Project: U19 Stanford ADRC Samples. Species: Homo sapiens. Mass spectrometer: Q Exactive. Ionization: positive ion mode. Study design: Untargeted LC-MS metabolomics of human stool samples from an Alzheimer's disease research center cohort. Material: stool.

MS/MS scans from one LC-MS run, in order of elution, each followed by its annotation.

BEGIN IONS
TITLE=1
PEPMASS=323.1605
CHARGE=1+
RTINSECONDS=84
323.1595 13 C16H23N2O5+ (precursor)
305.1492 11 C16H21N2O4+ (loss of H2O)
214.1439 17 C11H20NO3+ (loss of C5H3NO2)
144.0810 54 C10H10N+ (loss of C6H13NO5)
131.0899 12
130.0865 100 C6H12NO2+ (loss of C10H11NO3)
110.0602 52 C6H8NO+
102.0914 14 C5H12NO+
85.0649 13 C5H9O+
84.0809 80 C5H10N+
END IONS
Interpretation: Ion C16H23N2O5+, likely [M+H]+ of C16H22N2O5; structure open.

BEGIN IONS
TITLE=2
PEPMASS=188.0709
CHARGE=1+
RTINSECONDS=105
188.0709 35 C11H10NO2+ (precursor)
153.0912 18
146.0603 100 C9H8NO+ (loss of C2H2O)
144.0813 16 C10H10N+ (loss of CO2)
125.0965 17
123.0808 13
118.0655 17 C8H8N+ (loss of C3H2O2)
111.0807 19
109.0653 10
81.0702 13
END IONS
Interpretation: Composition C11H10NO2+; not identified further.

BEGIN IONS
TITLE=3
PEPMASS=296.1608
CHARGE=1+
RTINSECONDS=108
296.1613 6 C14H22N3O4+ (precursor)
254.1499 27 C12H20N3O3+ (loss of C2H2O)
192.1215 12
191.1183 100 C11H15N2O+ (loss of C3H7NO3)
167.0901 6
166.0865 19 C9H12NO2+ (loss of C5H10N2O2)
121.0844 11
120.0810 37 C8H10N+ (loss of C6H12N2O4)
87.0442 6 C4H7O2+
84.0447 7 C4H6NO+
END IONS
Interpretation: Ion formula probably C14H22N3O4+.
Structure candidates for C14H18N2O4 [M+NH4]+, most likely first: 2-(2-acetamidopropanoylamino)-3-phenylpropanoic acid, CC(=O)NC(C)C(=O)NC(Cc1ccccc1)C(=O)O (15%); not listed (85%)

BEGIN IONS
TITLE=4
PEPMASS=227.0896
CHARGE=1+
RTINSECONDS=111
227.0894 44 C9H16NaO5+ (precursor)
210.1134 11
209.0814 16
183.1023 20
167.0705 100 C9H11O3+ (loss of H5NaO2)
165.0912 17
149.0603 12 C9H9O2+ (loss of H7NaO3)
109.1015 12 C8H13+ (loss of CH3NaO5)
105.0701 18 C8H9+ (loss of CH7NaO5)
90.9767 44
END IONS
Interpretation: Ion C9H16NaO5+, likely [M+Na]+ of C9H16O5; structure open. This ion alone may not settle the call.

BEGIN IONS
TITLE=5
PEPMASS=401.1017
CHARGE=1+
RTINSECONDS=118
337.0859 11 C15H17N2O5S+ (loss of CH2O2 + H2O)
271.0750 41 C11H15N2O4S+ (loss of C5H6O4)
254.0486 9 C11H12NO4S+ (loss of C5H9NO4)
225.0690 17 C10H13N2O2S+ (loss of C6H8O6)
209.0461 10
208.0430 100 C10H10NO2S+ (loss of C6H11NO6)
182.0273 73 C8H8NO2S+
166.0323 35 C8H8NOS+
140.0168 81 C6H6NOS+
85.0286 13 C4H5O2+
END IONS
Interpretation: Ion C16H21N2O8S+, likely [M+H]+ of C16H20N2O8S; structure open.

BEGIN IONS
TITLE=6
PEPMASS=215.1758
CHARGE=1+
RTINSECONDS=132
215.1757 34 C11H23N2O2+ (precursor)
199.0970 19
198.1494 24 C11H20NO2+ (loss of NH3)
159.1494 100 C8H19N2O+ (loss of C3H4O)
143.0706 36
142.1230 72 C8H16NO+ (loss of C3H7NO)
139.0757 16
125.0600 26
86.0966 82 C5H12N+ (loss of C6H11NO2)
72.0811 15 C4H10N+ (loss of C7H13NO2)
END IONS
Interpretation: Ion C11H23N2O2+, likely [M+H]+ of C11H22N2O2; structure open.
Structure candidates for C11H22N2O2 [M+H]+, most likely first: N-[5-(propanoylamino)pentyl]propanamide, CCC(=O)NCCCCCNC(=O)CC (48%); not listed (52%)

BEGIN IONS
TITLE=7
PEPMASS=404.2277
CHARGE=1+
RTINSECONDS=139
225.1486 14 C13H21O3+ (loss of C6H13NO5)
208.1415 12
207.1384 57 C13H19O2+ (loss of C6H15NO6)
189.1278 22 C13H17O+
147.1172 13 C11H15+
123.1171 100 C9H15+
113.0600 13 C6H9O2+
89.0598 20 C4H9O2+
87.0442 85 C4H7O2+
85.0286 56 C4H5O2+
END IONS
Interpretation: Ion C19H34NO8+, likely [M+NH4]+ of C19H30O8; structure open.
Structure candidates for C19H30O8 [M+NH4]+, most likely first: CC(=O)C=C(O)C1=C(C)CC(OC2OC(CO)C(O)C(O)C2O)CC1(C)C (23%); CC(=O)C=CC12OC1(C)CC(OC1OC(CO)C(O)C(O)C1O)CC2(C)C (8%); Sonchuionoside C, CC(=O)C=CC1=C(C)C(O)C(OC2OC(CO)C(O)C(O)C2O)CC1(C)C (6%); Citroside A, CC(=O)C=C=C1C(C)(C)CC(O)CC1(C)OC1OC(CO)C(O)C(O)C1O (4%); not listed (59%)

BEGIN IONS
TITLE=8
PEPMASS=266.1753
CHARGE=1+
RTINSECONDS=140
266.1753 100 C15H24NO3+ (precursor)
249.1486 2 C15H21O3+ (loss of NH3)
249.1236 2
231.1129 2
222.1490 2 C13H20NO2+ (loss of C2H4O)
219.1128 2
209.1175 5 C12H17O3+ (loss of C3H7N)
204.1386 9 C13H18NO+ (loss of C2H6O2)
203.1185 2
99.0441 2 C5H7O2+ (loss of C10H17NO)
END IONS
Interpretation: Composition C15H24NO3+; not identified further.

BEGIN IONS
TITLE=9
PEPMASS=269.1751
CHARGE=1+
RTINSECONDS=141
269.1747 100 C15H25O4+ (precursor)
251.1644 36 C15H23O3+ (loss of H2O)
233.1537 75 C15H21O2+ (loss of 2 H2O)
193.1227 29 C12H17O2+ (loss of C3H8O2)
191.1434 31 C13H19O+ (loss of C2H6O3)
179.1071 32 C11H15O2+ (loss of C4H10O2)
151.1119 29 C10H15O+ (loss of C5H10O3)
135.0809 33 C9H11O+ (loss of C6H14O3)
107.0857 31 C8H11+ (loss of C7H14O4)
95.0856 29 C7H11+ (loss of C8H14O4)
END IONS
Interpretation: Level 3: related to the [M+H]+ ion of ilicic acid, C=C(C(=O)O)C1CCC2(C)CCCC(C)(O)C2C1, with +O (+15.9949 Da). (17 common, 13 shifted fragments) Formula C15H24O4, [M+H]+. The formula is firmer than the structure.

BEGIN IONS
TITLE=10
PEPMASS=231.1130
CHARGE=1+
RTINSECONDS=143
231.1130 25 C13H15N2O2+ (precursor)
214.0865 32 C13H12NO2+ (loss of NH3)
188.0709 29 C11H10NO2+ (loss of C2H5N)
179.1069 38
168.0810 15 C12H10N+ (loss of CH5NO2)
158.0965 100 C11H12N+ (loss of C2H3NO2)
133.1014 46 C10H13+ (loss of C3H2N2O2)
130.0654 16 C9H8N+ (loss of C4H7NO2)
109.1014 14
97.0285 18 C5H5O2+ (loss of C8H10N2)
END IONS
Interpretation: Composition C13H15N2O2+; not identified further.

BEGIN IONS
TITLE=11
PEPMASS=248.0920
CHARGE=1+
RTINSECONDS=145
248.0919 100 C13H14NO4+ (precursor)
230.0815 16 C13H12NO3+ (loss of H2O)
215.0582 3
213.1125 3
202.1078 3
199.0584 5
198.0554 33 C12H8NO2+ (loss of CH6O2)
195.1019 3
167.1066 3
67.0182 7 C4H3O+ (loss of C9H11NO3)
END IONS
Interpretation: Ion formula probably C13H14NO4+.

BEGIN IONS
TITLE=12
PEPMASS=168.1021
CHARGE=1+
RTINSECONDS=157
168.1021 100 C9H14NO2+ (precursor)
150.0915 22 C9H12NO+ (loss of H2O)
126.0916 41 C7H12NO+ (loss of C2H2O)
126.0552 52 C6H8NO2+ (loss of C3H6)
123.0807 17 C8H11O+ (loss of CH3NO)
113.0473 17
109.0650 25 C7H9O+ (loss of C2H5NO)
82.0653 59 C5H8N+ (loss of C4H6O2)
81.0701 17 C6H9+ (loss of C3H5NO2)
55.0548 16 C4H7+ (loss of C5H7NO2)
END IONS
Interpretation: Composition C9H14NO2+; not identified further.

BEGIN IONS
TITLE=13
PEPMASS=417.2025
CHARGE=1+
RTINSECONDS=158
417.2020 21 C22H29N2O6+ (precursor)
254.1584 11
253.1548 75 C13H21N2O3+ (loss of C9H8O3)
237.1318 14
236.1283 100 C13H18NO3+ (loss of C9H11NO3)
235.1441 6 C13H19N2O2+ (loss of C9H10O4)
165.0549 23 C9H9O3+
123.0442 25 C7H7O2+
86.0966 5 C5H12N+
72.0811 52 C4H10N+
END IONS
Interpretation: Ion C22H29N2O6+, likely [M+H]+ of C22H28N2O6; structure open.
Structure candidates for C22H28N2O6 [M+H]+, most likely first: O=C(CCc1ccc(O)c(O)c1)NCCCCNC(=O)CCc1ccc(O)c(O)c1 (in silico) (20%); O=C(CCc1ccc(O)cc1O)NCCCCNC(=O)CCc1ccc(O)cc1O (4%); not listed (76%)

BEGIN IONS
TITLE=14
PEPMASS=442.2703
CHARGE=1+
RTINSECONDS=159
442.2702 40 C25H36N3O4+ (precursor)
294.2176 6 C16H28N3O2+ (loss of C9H8O2)
277.1913 9 C16H25N2O2+ (loss of C9H11NO2)
276.2072 7 C16H26N3O+ (loss of C9H10O3)
220.1334 9 C13H18NO2+
207.1213 12
206.1179 100 C12H16NO2+
205.1339 20 C12H17N2O+
107.0492 15 C7H7O+
72.0811 56 C4H10N+
END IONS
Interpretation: Ion C25H36N3O4+, likely [M+H]+ of C25H35N3O4; structure open. Class: Phenols.
Structure candidates for C25H35N3O4 [M+H]+, most likely first: NCCCCN(CCCNC(=O)CCc1ccc(O)cc1)C(=O)CCc1ccc(O)cc1 (in silico) (17%); O=C(CCc1ccc(O)cc1)NCCCCNCCCNC(=O)CCc1ccc(O)cc1 (in silico) (3%); not listed (80%)

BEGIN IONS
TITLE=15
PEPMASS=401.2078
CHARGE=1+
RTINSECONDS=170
401.2099 56 C22H29N2O5+ (precursor)
253.1547 73 C13H21N2O3+ (loss of C9H8O2)
237.1598 71 C13H21N2O2+ (loss of C9H8O3)
236.1283 100 C13H18NO3+ (loss of C9H11NO2)
220.1335 94 C13H18NO2+ (loss of C9H11NO3)
165.0549 24 C9H9O3+
123.0442 29 C7H7O2+
107.0494 23 C7H7O+
86.0965 19 C5H12N+
72.0811 95 C4H10N+
END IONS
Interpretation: Ion C22H29N2O5+, likely [M+H]+ of C22H28N2O5; structure open.
Structure candidates for C22H28N2O5 [M+H]+, most likely first: O=C(CCc1ccc(O)cc1)NCCCCNC(=O)CCc1ccc(O)c(O)c1 (in silico) (21%); not listed (79%)

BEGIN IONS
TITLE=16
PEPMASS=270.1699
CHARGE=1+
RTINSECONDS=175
270.1700 100 C14H24NO4+ (precursor)
253.1630 15
253.1072 30
252.1595 100 C14H22NO3+ (loss of H2O)
235.0968 14
217.0858 19
133.1014 14 C10H13+ (loss of C4H11NO4)
123.0807 19 C8H11O+ (loss of C6H13NO3)
123.0444 20 C7H7O2+ (loss of C7H17NO2)
99.0442 15 C5H7O2+ (loss of C9H17NO2)
END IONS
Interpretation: Composition C14H24NO4+; not identified further.

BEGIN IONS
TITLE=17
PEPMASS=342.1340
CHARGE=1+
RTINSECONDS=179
342.1336 100 C19H20NO5+ (precursor)
325.1067 72 C19H17O5+ (loss of NH3)
289.1807 18
219.0656 31 C12H11O4+ (loss of C7H9NO)
183.1024 19 C10H15O3+ (loss of C9H5NO2)
163.0755 39 C10H11O2+ (loss of C9H9NO3)
107.0859 20 C8H11+
107.0493 73 C7H7O+
101.0601 19 C5H9O2+
99.0443 20 C5H7O2+
END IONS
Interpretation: Composition C19H20NO5+; not identified further.

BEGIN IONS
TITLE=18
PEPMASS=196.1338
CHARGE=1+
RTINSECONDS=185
196.1337 21 C11H18NO2+ (precursor)
168.1021 9 C9H14NO2+ (loss of C2H4)
153.1388 8
150.0916 37 C9H12NO+ (loss of C2H6O)
140.1075 6 C8H14NO+ (loss of C3H4O)
137.0965 12 C9H13O+ (loss of C2H5NO)
136.1125 14 C9H14N+ (loss of C2H4O2)
125.0793 7
124.0760 100 C7H10NO+ (loss of C4H8O)
89.0598 6
END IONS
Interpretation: Composition C11H18NO2+; not identified further.

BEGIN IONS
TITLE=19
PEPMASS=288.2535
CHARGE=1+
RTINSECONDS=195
288.2535 100 C16H34NO3+ (precursor)
271.2464 4
270.2429 29 C16H32NO2+ (loss of H2O)
253.1443 4
169.0861 7
104.0708 18 C4H10NO2+ (loss of C12H24O)
99.0442 9 C5H7O2+ (loss of C11H27NO)
90.9767 7
69.0702 6 C5H9+
58.0656 10 C3H8N+
END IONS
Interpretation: Composition C16H34NO3+; not identified further.

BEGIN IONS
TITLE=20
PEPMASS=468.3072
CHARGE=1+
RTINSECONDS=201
468.3068 100 C24H42N3O6+ (precursor)
422.3018 17 C23H40N3O4+ (loss of CH2O2)
156.0769 63 C6H10N3O2+
133.0860 10
110.0714 99 C5H8N3+
103.0391 8 C4H7O3+
95.0605 10 C5H7N2+
89.0598 19
87.0441 9 C4H7O2+
67.0546 8 C5H7+
END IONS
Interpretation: Ion C24H42N3O6+, likely [M+H]+ of C24H41N3O6; structure open.

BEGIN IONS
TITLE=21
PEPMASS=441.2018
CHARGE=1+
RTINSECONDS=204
266.1584 6
265.1548 27 C14H21N2O3+ (loss of C10H8O3)
178.0582 11
177.0549 100 C10H9O3+
145.0286 20 C9H5O2+
END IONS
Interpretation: Level 3: C24H28N2O6 | [M+H]+ | Diferuloyl putrescine or isomer | COc1cc(C=CC(=O)NCCCCNC(=O)C=Cc2ccc(O)c(OC)c2)ccc1O

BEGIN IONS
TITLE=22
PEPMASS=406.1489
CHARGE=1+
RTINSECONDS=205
345.1330 39 C19H21O6+ (loss of CH3NO2)
327.1228 100 C19H19O5+ (loss of CH5NO3)
285.1122 99 C17H17O4+ (loss of C3H7NO4)
253.0859 29 C16H13O3+ (loss of C4H11NO5)
247.0605 28 C13H11O5+ (loss of C7H13NO3)
203.0709 35 C12H11O3+
161.0597 42 C10H9O2+
153.0545 23 C8H9O3+
149.0599 19 C9H9O2+
137.0601 20 C8H9O2+
END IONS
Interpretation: Ion C20H24NO8+, likely [M+NH4]+ of C20H20O8; structure open.
Structure candidates for C20H20O8 [M+NH4]+, most likely first: COc1cc(C2Oc3c(OC)cc(CCC(=O)O)cc3C2C(=O)O)ccc1O (in silico) (12%); COc1cc(C2OC(O)C3C(c4ccc(O)c(OC)c4)OC(=O)C23)ccc1O (4%); COc1cc(C2c3cc(O)c(OC)cc3C(CC(=O)O)C2C(=O)O)ccc1O (4%); not listed (80%)

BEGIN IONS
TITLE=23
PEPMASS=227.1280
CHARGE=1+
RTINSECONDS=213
227.1279 97 C12H19O4+ (precursor)
181.1226 19 C11H17O2+ (loss of CH2O2)
163.1118 100 C11H15O+ (loss of CH2O2 + H2O)
145.1014 34 C11H13+ (loss of CH6O4)
135.1171 68 C10H15+ (loss of C2H4O4)
121.1014 14 C9H13+ (loss of C3H6O4)
107.0857 19 C8H11+ (loss of C4H8O4)
95.0856 28 C7H11+ (loss of C5H8O4)
93.0700 20 C7H9+ (loss of C5H10O4)
90.9767 12
END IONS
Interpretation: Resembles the [M+H]+ spectrum of Dihydroactinidiolide (CC1(C)CCCC2(C)OC(=O)C=C12, m/z 181.1223); the precursor differs by +CH2O2. (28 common, 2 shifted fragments) That gives C12H18O4 ([M+H]+). The link is tentative.

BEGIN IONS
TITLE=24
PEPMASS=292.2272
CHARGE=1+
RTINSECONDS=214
292.2272 100 C18H30NO2+ (precursor)
274.2166 16 C18H28NO+ (loss of H2O)
193.1594 11 C13H21O+ (loss of C5H9NO)
168.1021 78 C9H14NO2+ (loss of C9H16)
150.0917 11 C9H12NO+ (loss of C9H18O)
125.0965 11 C8H13O+ (loss of C10H17NO)
123.0806 10 C8H11O+ (loss of C10H19NO)
108.0809 19 C7H10N+ (loss of C11H20O2)
107.0857 17 C8H11+ (loss of C10H19NO2)
99.0442 10 C5H7O2+ (loss of C13H23N)
END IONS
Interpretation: Composition C18H30NO2+; not identified further.

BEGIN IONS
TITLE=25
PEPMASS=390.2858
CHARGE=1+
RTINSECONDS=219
245.1385 6 C12H21O5+ (loss of C8H19NO)
217.0814 5
167.0343 8 C8H7O4+
149.0235 100 C8H5O3+
125.0964 6 C8H13O+
97.1013 7 C7H13+
95.0855 5 C7H11+
83.0858 7 C6H11+
71.0859 16 C5H11+
57.0704 10 C4H9+
END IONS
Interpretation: Composition C20H40NO6+; not identified further.

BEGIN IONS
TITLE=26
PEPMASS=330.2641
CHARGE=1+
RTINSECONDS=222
330.2639 100 C18H36NO4+ (precursor)
313.2568 9
312.2534 42 C18H34NO3+ (loss of H2O)
104.0706 26 C4H10NO2+
83.0856 2 C6H11+
69.0702 3 C5H9+
58.0656 17 C3H8N+
END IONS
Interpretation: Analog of 3-hydroxytetradecanoyl leucine (CCCCCCCCCCCC(O)CC(=O)NC(CC(C)C)C(=O)O); mass difference -28.0313, -C2H4. 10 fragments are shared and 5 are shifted. Formula C18H35NO4, [M+H]+. The formula is firmer than the structure.

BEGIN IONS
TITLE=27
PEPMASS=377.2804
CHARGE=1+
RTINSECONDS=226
377.2807 30 C22H37N2O3+ (precursor)
361.2347 21
360.2729 22
359.2696 100 C22H35N2O2+ (loss of H2O)
342.2431 20 C22H32NO2+ (loss of H2O + NH3)
271.1703 18
121.1013 25 C9H13+
107.0857 18 C8H11+
79.0544 16 C6H7+
72.0811 46 C4H10N+
END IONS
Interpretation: Ion C22H37N2O3+, likely [M+H]+ of C22H36N2O3; structure open.

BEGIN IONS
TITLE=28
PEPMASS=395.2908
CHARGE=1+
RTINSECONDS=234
395.2907 30 C22H39N2O4+ (precursor)
378.2847 15
377.2802 50 C22H37N2O3+ (loss of H2O)
359.2698 31 C22H35N2O2+ (loss of 2 H2O)
330.2426 20 C21H32NO2+ (loss of CH7NO2)
95.0857 17 C7H11+
88.0758 21 C4H10NO+
87.0918 46 C4H11N2+
70.0654 100 C4H8N+
67.0546 13 C5H7+
END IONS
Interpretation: Ion C22H39N2O4+, likely [M+H]+ of C22H38N2O4; structure open.

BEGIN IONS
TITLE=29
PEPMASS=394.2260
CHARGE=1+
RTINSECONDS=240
359.1883 64 C18H31O5S+ (loss of H2O + NH3)
279.2320 59
277.2163 85
135.1170 46 C10H15+
121.1014 40 C9H13+
109.1013 67 C8H13+
95.0856 84 C7H11+
93.0700 43 C7H9+
81.0700 100 C6H9+
67.0546 58 C5H7+
END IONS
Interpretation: Ion C18H36NO6S+, likely [M+NH4]+ of C18H32O6S; structure open.

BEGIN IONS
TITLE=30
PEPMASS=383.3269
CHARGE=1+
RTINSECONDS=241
366.3192 23
365.3162 100 C22H41N2O2+ (loss of H2O)
349.2939 12
348.2896 60 C22H38NO2+ (loss of H2O + NH3)
303.1709 12
180.1021 29 C10H14NO2+
95.0855 14 C7H11+
81.0701 15 C6H9+
72.0811 71 C4H10N+
70.0654 24 C4H8N+
END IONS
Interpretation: Ion C22H43N2O3+, likely [M+H]+ of C22H42N2O3; structure open.
